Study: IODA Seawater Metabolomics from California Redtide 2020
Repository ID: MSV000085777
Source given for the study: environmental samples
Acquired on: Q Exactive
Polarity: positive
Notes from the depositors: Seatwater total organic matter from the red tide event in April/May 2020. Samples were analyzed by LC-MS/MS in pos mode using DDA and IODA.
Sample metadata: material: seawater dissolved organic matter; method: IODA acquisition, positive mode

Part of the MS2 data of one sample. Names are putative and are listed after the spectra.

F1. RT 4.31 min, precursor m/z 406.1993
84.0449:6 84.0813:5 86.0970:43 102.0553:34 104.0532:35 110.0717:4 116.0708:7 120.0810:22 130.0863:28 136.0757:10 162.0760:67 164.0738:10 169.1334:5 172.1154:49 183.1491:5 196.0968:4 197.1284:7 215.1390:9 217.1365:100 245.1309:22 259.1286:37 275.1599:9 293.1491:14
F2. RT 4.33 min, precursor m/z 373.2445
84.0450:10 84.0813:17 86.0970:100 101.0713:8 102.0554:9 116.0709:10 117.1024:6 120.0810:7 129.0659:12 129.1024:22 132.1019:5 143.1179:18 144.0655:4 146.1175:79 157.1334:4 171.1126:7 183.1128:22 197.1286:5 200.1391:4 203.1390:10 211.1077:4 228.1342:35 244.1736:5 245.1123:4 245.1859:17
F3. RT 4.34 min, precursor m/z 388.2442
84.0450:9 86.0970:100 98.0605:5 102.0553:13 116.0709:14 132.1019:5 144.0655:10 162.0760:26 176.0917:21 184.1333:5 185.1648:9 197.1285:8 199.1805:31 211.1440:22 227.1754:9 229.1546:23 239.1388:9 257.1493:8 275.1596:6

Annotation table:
F1 (406.1993): Likely formula C17H31N3O6S ([M+H]+, ion C17H32N3O6S+).
Annotated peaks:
  84.0449 C4H6NO+
  84.0813 C5H10N+
  86.0970 C5H12N+
  102.0553 C4H8NO2+
  104.0532 C4H10NS+
  110.0717 C5H8N3+
  116.0708 C5H10NO2+
  120.0810 C8H10N+
  130.0863 C6H12NO2+
  136.0757 C8H10NO+
  162.0760 C6H12NO4+
  164.0738 C6H14NO2S+
  169.1334 C9H17N2O+
  172.1154 C9H18NS+
  183.1491 C10H19N2O+
  196.0968 C10H14NO3+
  197.1284 C10H17N2O2+
  215.1390 C10H19N2O3+ (loss of C7H13NO3S)
  217.1365 C10H21N2OS+ (loss of C7H11NO5)
  259.1286 C11H19N2O5+ (loss of C6H13NOS)
  275.1599 C12H23N2O5+ (loss of C5H9NOS)
  293.1491 C15H21N2O4+ (loss of C2H11NO2S)
F2 (373.2445): Likely formula C17H32N4O5 ([M+H]+, ion C17H33N4O5+).
Annotated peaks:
  84.0450 C4H6NO+
  84.0813 C5H10N+
  86.0970 C5H12N+
  101.0713 C4H9N2O+
  102.0554 C4H8NO2+
  116.0709 C5H10NO2+
  117.1024 C5H13N2O+
  120.0810 C8H10N+
  129.0659 C5H9N2O2+
  129.1024 C6H13N2O+
  132.1019 C6H14NO2+
  143.1179 C7H15N2O+
  144.0655 C6H10NO3+
  146.1175 C7H16NO2+
  157.1334 C8H17N2O+
  171.1126 C8H15N2O2+
  183.1128 C9H15N2O2+ (loss of C8H18N2O3)
  197.1286 C10H17N2O2+ (loss of C7H16N2O3)
  200.1391 C9H18N3O2+ (loss of C8H15NO3)
  203.1390 C9H19N2O3+ (loss of C8H14N2O2)
  211.1077 C10H15N2O3+ (loss of C7H18N2O2)
  228.1342 C10H18N3O3+ (loss of C7H15NO2)
  245.1859 C12H25N2O3+ (loss of C5H8N2O2)
F3 (388.2442): Likely formula C18H33N3O6 ([M+H]+, ion C18H34N3O6+).
Annotated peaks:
  84.0450 C4H6NO+
  86.0970 C5H12N+
  98.0605 C5H8NO+
  102.0553 C4H8NO2+
  116.0709 C5H10NO2+
  132.1019 C6H14NO2+
  144.0655 C6H10NO3+
  162.0760 C6H12NO4+
  176.0917 C7H14NO4+
  184.1333 C10H18NO2+
  185.1648 C10H21N2O+
  197.1285 C10H17N2O2+ (loss of C8H17NO4)
  199.1805 C11H23N2O+ (loss of C7H11NO5)
  211.1440 C11H19N2O2+ (loss of C7H15NO4)
  227.1754 C12H23N2O2+ (loss of C6H11NO4)
  229.1546 C11H21N2O3+ (loss of C7H13NO3)
  239.1388 C12H19N2O3+ (loss of C6H15NO3)
  257.1493 C12H21N2O4+ (loss of C6H13NO2)
  275.1596 C12H23N2O5+ (loss of C6H11NO)
